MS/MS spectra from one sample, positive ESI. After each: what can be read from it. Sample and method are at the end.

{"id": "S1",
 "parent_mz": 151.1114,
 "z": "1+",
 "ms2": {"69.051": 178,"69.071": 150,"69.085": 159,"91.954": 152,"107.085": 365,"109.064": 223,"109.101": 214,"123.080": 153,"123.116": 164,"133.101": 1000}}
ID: Ion formula C10H15O+; adduct and structure open. Estimated probability 1.00. Retention 7.3 min.
Structure candidates, most likely first: Perillaldehyde, C=C(C)C1CC=C(C=O)CC1 as [M+H]+ 0.10; 7,7-dimethylbicyclo[4.1.0]hept-2-ene-3-carbaldehyde, CC1(C)C2C=C(C=O)CCC21 as [M+H]+ 0.07; UNII-X12NB2ST6R, CCC=CCCC1CCC(=O)O1 as [M+H-H2O]+ 0.03; something else 0.80
Assigned peaks: 133.101: C10H13+ (loss of H2O); 123.116: C9H15+ (loss of CO); 123.080: C8H11O+ (loss of C2H4); 109.101: C8H13+ (loss of C2H2O); 109.064: C7H9O+ (loss of C3H6); 107.085: C8H11+ (loss of C2H4O); 69.071: C5H9+ (loss of C5H6O)

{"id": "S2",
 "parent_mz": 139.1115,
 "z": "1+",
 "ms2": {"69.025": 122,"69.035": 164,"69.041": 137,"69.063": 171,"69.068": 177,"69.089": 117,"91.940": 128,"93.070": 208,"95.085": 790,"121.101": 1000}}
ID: Ion formula C9H15O+; adduct and structure open. Estimated probability 1.00. Retention 7.0 min.
Structure candidates for C9H14O [M+H]+, most likely first: Isophorone, CC1=CC(=O)CC(C)(C)C1 0.10; something else 0.90
Assigned peaks: 121.101: C9H13+ (loss of H2O); 95.085: C7H11+ (loss of C2H4O); 93.070: C7H9+ (loss of C2H6O)

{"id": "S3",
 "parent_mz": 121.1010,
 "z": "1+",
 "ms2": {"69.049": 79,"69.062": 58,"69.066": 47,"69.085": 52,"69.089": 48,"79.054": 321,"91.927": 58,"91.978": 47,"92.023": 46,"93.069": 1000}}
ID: Ion formula C9H13+; adduct and structure open. Estimated probability 0.99. Retention 6.8 min.
Assigned peaks: 93.069: C7H9+ (loss of C2H4); 79.054: C6H7+ (loss of C3H6)

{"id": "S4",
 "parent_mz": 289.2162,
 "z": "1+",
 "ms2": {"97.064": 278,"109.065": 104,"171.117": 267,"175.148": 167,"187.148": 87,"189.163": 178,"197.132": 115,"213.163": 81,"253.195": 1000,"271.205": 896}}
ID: Likely formula C19H28O2 ([M+H]+, ion C19H29O2+). Estimated probability 1.00. Retention 8.3 min.
Structure candidates for C19H28O2 [M+H]+, most likely first: Testosterone, CC12CCC(=O)C=C1CCC1C2CCC2(C)C(O)CCC12 0.28; CC1CC2C(CCC3=CC(=O)CCC32C)C2CCC(O)C12 0.04; Benorterone, CC12CCC(=O)C=C1CC1C2CCC2(C)C1CCC2(C)O 0.04; Trestolone, CC1CC2=CC(=O)CCC2C2CCC3(C)C(O)CCC3C12 0.03; something else 0.61
Assigned peaks: 271.205: C19H27O+ (loss of H2O); 253.195: C19H25+ (loss of 2 H2O); 213.163: C16H21+ (loss of C3H8O2); 189.163: C14H21+ (loss of C5H8O2); 187.148: C14H19+ (loss of C5H10O2); 175.148: C13H19+ (loss of C6H10O2); 171.117: C13H15+ (loss of C6H14O2); 109.065: C7H9O+ (loss of C12H20O); 97.064: C6H9O+ (loss of C13H20O)

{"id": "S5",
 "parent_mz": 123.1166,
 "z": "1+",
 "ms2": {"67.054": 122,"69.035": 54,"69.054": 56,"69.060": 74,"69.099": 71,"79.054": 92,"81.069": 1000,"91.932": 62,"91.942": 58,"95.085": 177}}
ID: Ion formula C9H15+; adduct and structure open. Estimated probability 0.99. Retention 6.9 min.
Assigned peaks: 95.085: C7H11+ (loss of C2H4); 81.069: C6H9+ (loss of C3H6); 79.054: C6H7+ (loss of C3H8); 67.054: C5H7+ (loss of C4H8)

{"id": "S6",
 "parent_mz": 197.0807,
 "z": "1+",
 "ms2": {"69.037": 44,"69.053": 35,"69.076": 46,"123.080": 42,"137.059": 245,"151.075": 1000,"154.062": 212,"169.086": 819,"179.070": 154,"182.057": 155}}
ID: Ion formula C10H13O4+; adduct and structure open. Estimated probability 1.00. Retention 8.4 min.
Assigned peaks: 182.057: C9H10O4+•; 179.070: C10H11O3+ (loss of H2O); 169.086: C9H13O3+ (loss of CO); 154.062: C8H10O3+•; 151.075: C9H11O2+ (loss of CH2O2); 137.059: C8H9O2+ (loss of C2H4O2); 123.080: C8H11O+ (loss of C2H2O3)

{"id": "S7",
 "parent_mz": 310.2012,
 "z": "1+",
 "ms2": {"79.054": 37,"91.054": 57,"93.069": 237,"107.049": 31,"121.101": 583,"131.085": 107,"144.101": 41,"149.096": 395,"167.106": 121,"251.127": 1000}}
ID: Ion formula probably C17H28NO4+. Likely class: Fatty Acyls. Estimated probability 0.75. Retention 7.3 min.
Assigned peaks: 251.127: C14H19O4+ (loss of C3H9N); 167.106: C10H15O2+ (loss of C7H13NO2); 149.096: C10H13O+ (loss of C7H15NO3); 144.101: C7H14NO2+ (loss of C10H14O2); 131.085: C10H11+ (loss of C7H17NO4); 121.101: C9H13+ (loss of C8H15NO4); 93.069: C7H9+; 91.054: C7H7+

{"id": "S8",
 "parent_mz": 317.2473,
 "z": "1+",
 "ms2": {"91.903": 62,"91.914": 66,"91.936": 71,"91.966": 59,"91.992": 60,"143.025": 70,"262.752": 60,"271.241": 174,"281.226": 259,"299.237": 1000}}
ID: Likely formula C21H32O2 ([M+H]+, ion C21H33O2+). Likely class: Steroids and steroid derivatives. Estimated probability 0.92. Retention 8.9 min.
Structure candidates for C21H32O2 [M+H]+, most likely first: 5beta-pregnan-3,20-dione, CC(=O)C1CCC2C3CCC4CC(=O)CCC4(C)C3CCC12C 0.32; pregnenolone, CC(=O)C1CCC2C3CC=C4CC(O)CCC4(C)C3CCC12C 0.19; Norboletone, CCC1(O)CCC2C3CCC4=CC(=O)CCC4C3CCC21CC 0.12; something else 0.37
Assigned peaks: 299.237: C21H31O+ (loss of H2O); 281.226: C21H29+ (loss of 2 H2O); 271.241: C20H31+ (loss of CH2O2)

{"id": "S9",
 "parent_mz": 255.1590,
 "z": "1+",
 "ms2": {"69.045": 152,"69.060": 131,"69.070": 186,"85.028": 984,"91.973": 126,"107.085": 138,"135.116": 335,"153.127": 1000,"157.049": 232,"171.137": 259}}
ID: Ion formula C14H23O4+; adduct and structure open. Estimated probability 0.93. Retention 7.9 min.
Assigned peaks: 171.137: C10H19O2+ (loss of C4H4O2); 157.049: C7H9O4+ (loss of C7H14); 153.127: C10H17O+ (loss of C4H6O3); 135.116: C10H15+ (loss of C4H8O4); 107.085: C8H11+ (loss of C6H12O4); 85.028: C4H5O2+ (loss of C10H18O2); 69.070: C5H9+ (loss of C9H14O4)

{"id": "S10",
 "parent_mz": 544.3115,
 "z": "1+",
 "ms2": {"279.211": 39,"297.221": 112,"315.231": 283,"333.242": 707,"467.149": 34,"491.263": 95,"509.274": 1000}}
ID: Likely formula C27H42O10 ([M+NH4]+, ion C27H46NO10+). Likely class: Steroids and steroid derivatives. Estimated probability 0.99. Retention 7.6 min.
Assigned peaks: 509.274: C27H41O9+ (loss of H2O + NH3); 491.263: C27H39O8+ (loss of 2 H2O + NH3); 333.242: C21H33O3+; 315.231: C21H31O2+; 297.221: C21H29O+

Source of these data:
Source: Homo sapiens
Instrument: LTQ Orbitrap
Study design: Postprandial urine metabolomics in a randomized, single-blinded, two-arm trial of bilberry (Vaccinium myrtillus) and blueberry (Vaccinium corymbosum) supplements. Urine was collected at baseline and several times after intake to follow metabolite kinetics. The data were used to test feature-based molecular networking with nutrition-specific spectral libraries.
Material: urine
Method: positive ionization, DDA, LTQ Orbitrap
Treatment: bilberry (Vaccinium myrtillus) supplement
Time: 0 min
Dataset: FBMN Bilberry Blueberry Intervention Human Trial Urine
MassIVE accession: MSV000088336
